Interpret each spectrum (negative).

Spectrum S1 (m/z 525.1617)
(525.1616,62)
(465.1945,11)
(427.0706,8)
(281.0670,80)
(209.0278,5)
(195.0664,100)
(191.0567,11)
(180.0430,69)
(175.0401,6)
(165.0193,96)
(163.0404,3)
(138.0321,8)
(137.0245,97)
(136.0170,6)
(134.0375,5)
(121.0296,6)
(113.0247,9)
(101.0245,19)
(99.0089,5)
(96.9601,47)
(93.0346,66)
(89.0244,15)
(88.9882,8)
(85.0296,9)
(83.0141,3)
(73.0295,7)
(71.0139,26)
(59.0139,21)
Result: C24H29O13-; most likely C24H30O13 as [M-H]-. No structure assigned. Likely class: Organooxygen compounds. Estimated probability 0.98. Collision energy 27.5.

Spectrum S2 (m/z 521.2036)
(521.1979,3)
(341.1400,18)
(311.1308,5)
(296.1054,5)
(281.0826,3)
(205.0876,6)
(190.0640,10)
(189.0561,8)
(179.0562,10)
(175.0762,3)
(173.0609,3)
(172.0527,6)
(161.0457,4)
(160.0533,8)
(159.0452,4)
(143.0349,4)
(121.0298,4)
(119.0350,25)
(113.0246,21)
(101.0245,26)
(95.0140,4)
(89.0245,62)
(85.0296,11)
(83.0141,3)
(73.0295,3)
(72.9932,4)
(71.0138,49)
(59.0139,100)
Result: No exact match. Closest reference: 2-(4-Methoxyphenyl)ethyl 6-O-alpha-L-arabinopyranosyl-beta-D-glucopyranoside, COc1ccc(CCOC2OC(COC3OCC(O)C(O)C3O)C(O)C(O)C2O)cc1 ([M-H]- 445.1715), shifted by +76.0313 (+C6H4). That gives C26H34O11 ([M-H]-). The link is tentative. Collision energy 27.5.

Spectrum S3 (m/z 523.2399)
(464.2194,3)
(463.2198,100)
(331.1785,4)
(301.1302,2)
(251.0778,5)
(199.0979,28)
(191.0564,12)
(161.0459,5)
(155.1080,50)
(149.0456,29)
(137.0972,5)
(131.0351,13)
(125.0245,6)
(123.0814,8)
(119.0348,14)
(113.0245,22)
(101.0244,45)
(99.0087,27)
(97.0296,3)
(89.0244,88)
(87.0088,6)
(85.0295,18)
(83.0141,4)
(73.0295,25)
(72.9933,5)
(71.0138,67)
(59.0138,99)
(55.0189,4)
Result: Ion formula C23H39O13-; adduct and structure open. Estimated probability 1.00. Collision energy 27.5.

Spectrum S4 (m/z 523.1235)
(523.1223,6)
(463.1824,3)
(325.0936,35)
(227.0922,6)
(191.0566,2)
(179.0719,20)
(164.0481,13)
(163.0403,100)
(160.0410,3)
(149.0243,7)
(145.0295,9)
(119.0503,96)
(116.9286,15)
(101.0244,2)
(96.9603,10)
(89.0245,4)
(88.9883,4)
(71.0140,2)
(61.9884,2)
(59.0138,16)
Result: C21H28ClO13-; most likely C21H28O13 as [M+Cl]-. No structure assigned. Estimated probability 0.97. Collision energy 27.5.

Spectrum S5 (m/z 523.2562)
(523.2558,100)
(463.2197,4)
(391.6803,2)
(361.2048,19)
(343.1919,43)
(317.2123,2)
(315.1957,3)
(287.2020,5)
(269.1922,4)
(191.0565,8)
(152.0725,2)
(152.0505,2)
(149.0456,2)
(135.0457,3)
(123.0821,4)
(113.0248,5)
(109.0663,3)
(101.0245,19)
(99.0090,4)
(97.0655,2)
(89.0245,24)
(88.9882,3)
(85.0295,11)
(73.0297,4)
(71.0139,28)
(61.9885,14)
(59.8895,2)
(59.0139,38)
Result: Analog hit: a known compound | CC(C)=CCc1cc(OC2OC(CO)C(O)C(O)C2O)cc(CC=C(C)C)c1C(O)C(=O)O | [M-H]- | delta +58.0419 | +C3H6O. Ion C27H39O10-, neutral C27H40O10. The formula is firmer than the structure. Collision energy 27.5.

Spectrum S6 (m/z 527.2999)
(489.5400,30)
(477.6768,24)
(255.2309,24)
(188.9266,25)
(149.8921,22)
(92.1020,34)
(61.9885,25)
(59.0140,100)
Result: Not annotated. Collision energy 27.5.

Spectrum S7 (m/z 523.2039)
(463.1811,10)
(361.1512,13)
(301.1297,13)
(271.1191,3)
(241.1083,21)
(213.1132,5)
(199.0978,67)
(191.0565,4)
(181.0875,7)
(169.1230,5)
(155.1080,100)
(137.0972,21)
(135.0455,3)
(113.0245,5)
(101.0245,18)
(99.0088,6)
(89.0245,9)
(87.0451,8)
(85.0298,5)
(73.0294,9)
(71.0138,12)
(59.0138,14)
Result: Ion formula C22H35O14-; adduct and structure open. Likely class: Saccharolipids. Estimated probability 1.00. Collision energy 27.5.

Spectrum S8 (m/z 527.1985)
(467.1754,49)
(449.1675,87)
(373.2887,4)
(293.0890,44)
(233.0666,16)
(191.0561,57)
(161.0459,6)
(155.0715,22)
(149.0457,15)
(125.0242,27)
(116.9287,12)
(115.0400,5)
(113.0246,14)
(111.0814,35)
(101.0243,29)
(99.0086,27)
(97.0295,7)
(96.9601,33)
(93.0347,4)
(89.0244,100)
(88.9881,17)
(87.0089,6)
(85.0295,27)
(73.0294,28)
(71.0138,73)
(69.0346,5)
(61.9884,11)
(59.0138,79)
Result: Ion formula C21H35O15-; adduct and structure open. Estimated probability 0.99. Collision energy 27.5.

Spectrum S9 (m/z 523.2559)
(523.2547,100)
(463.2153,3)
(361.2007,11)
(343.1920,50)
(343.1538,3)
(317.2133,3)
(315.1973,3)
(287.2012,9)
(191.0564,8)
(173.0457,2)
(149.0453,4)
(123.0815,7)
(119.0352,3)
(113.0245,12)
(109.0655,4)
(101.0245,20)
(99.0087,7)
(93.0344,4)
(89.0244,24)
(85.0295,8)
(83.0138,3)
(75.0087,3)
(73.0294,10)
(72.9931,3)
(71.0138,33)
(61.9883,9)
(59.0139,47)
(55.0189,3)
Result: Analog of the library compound (CC(C)=CCc1cc(OC2OC(CO)C(O)C(O)C2O)cc(CC=C(C)C)c1C(O)C(=O)O); mass difference +58.0419, +C3H6O. Ion C27H39O10-, neutral C27H40O10. Treat the relationship as a lead only. Collision energy 27.5.

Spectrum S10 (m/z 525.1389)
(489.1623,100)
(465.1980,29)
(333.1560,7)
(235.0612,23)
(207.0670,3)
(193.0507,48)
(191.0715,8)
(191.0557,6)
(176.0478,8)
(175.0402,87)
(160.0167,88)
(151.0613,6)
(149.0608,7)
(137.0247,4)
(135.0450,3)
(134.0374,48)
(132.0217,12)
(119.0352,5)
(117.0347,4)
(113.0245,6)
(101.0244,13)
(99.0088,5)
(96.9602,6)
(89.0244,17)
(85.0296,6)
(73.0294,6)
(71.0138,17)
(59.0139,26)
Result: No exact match. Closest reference: Sibiricose A5, COc1cc(C=CC(=O)OC2C(O)C(CO)OC2(CO)OC2OC(CO)C(O)C(O)C2O)ccc1O ([M+Cl]- 553.1330), shifted by -27.9949 (-CO). Formula C21H30O13, [M+Cl]-. Treat the relationship as a lead only. Collision energy 27.5.

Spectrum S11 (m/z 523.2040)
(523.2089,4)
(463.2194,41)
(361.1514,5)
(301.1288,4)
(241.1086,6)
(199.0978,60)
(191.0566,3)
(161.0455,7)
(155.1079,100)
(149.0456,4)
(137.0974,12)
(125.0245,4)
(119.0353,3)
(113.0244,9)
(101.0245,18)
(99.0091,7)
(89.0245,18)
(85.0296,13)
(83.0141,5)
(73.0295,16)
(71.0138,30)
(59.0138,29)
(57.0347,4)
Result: Peaks explained: 199.0978 C10H15O4-, 155.1079 C9H15O2-. C22H35O14-; most likely C22H36O14 as [M-H]-. No structure assigned. Likely class: Saccharolipids. Estimated probability 0.96. Collision energy 27.5.
Structure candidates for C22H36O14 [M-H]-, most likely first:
- CC(=CCCC(C)CC(=O)O)C(=O)OCC1OC(OC2OC(CO)C(O)C(O)C2O)C(O)C(O)C1O (in silico): 6%
- CC(CC=CCC(C)C(=O)OCC1OC(OC2(CO)OC(CO)C(O)C2O)C(O)C(O)C1O)C(=O)O (in silico): 4%
- something else: 90%

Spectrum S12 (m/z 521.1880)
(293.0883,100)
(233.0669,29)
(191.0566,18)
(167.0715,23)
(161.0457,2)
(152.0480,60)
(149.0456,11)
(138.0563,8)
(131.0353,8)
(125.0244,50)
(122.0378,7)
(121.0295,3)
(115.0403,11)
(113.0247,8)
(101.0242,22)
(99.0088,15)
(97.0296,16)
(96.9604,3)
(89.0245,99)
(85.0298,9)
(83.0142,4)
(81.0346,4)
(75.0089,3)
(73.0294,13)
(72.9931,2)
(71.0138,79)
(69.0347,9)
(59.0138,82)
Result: Ion formula C22H33O14-; adduct and structure open. Estimated probability 1.00. Collision energy 27.5.

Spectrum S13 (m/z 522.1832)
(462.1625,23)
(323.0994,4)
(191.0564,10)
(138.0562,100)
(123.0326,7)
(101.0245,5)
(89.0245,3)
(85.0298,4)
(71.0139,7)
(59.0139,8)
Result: Assigned ions: 462.1625 C19H28NO12-, 191.0564 C7H11O6-, 138.0562 C7H8NO2-, 59.0139 C2H3O2-. C21H32NO14-; most likely C19H29NO12 as [M+CH3COO]-. No structure assigned. Estimated probability 0.99. Collision energy 27.5.

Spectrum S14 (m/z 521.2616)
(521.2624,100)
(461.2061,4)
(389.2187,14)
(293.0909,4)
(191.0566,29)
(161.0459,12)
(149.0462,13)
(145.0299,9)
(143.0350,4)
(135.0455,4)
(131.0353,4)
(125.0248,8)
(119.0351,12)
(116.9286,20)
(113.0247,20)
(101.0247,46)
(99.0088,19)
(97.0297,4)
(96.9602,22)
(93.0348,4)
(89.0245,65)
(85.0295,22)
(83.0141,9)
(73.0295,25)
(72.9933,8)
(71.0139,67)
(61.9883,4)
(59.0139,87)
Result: Fragments: 89.0245 C3H5O3-, 71.0139 C3H3O2-, 59.0139 C2H3O2-. C24H41O12-; most likely C24H42O12 as [M-H]-. No structure assigned. Estimated probability 0.96. Collision energy 27.5.

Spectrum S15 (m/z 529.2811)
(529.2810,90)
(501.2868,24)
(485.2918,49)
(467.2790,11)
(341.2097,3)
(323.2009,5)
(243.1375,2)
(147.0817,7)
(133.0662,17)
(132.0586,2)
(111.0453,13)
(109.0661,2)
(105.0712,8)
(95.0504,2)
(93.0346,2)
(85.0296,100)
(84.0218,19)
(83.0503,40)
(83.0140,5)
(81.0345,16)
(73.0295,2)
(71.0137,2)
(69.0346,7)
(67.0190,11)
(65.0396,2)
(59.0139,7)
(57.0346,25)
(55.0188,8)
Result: Fragments: 485.2918 C29H41O6-, 85.0296 C4H5O2-, 83.0503 C5H7O-, 57.0346 C3H5O-. Ion formula C30H41O8-; adduct and structure open. Estimated probability 1.00. Collision energy 27.5.

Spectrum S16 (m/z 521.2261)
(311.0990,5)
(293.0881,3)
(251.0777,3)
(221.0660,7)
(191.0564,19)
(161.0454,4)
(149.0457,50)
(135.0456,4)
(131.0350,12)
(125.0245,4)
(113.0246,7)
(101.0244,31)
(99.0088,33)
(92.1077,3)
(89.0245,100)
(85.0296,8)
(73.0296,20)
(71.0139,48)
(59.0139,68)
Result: Ion formula C23H37O13-; adduct and structure open. Estimated probability 0.99. Collision energy 27.5.
Structure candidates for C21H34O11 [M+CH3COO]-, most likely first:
- CC(C)=CCCC(C)=CC(=O)OC1OC(COC2OCC(O)C(O)C2O)C(O)C(O)C1O: 11%
- something else: 89%

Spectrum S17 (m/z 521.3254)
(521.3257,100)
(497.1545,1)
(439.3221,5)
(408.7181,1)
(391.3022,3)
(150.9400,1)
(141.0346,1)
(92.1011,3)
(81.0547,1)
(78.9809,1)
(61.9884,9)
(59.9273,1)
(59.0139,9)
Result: Not annotated. Collision energy 27.5.

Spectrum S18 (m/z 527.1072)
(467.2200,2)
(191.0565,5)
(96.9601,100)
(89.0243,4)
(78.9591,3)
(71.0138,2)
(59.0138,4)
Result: Assigned ions: 191.0565 C7H11O6-, 96.9601 HO4S-. C19H27O15S-; most likely C19H28O15S as [M-H]-. No structure assigned. Estimated probability 0.97. Collision energy 27.5.

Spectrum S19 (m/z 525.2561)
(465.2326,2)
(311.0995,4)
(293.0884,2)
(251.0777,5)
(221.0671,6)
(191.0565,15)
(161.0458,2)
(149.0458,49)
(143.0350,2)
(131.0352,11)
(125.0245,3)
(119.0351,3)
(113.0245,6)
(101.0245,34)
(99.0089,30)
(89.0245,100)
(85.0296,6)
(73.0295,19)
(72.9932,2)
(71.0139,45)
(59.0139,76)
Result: Ion formula C23H41O13-; adduct and structure open. Estimated probability 1.00. Collision energy 27.5.

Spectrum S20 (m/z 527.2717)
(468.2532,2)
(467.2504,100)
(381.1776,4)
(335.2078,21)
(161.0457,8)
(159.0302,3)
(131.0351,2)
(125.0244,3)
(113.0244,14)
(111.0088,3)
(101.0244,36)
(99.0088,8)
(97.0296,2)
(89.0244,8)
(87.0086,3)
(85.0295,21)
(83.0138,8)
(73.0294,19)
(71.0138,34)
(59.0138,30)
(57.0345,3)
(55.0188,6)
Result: C23H43O13-; most likely C21H40O11 as [M+CH3COO]-. No structure assigned. Likely class: Fatty Acyls. Estimated probability 0.95. Collision energy 27.5.

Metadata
Study organism: Crataegus pinnatifida
Instrument: Q Exactive
Data set: Reference metabolome of Crataegus pinnatifida, several tissues, redundant spectra removed
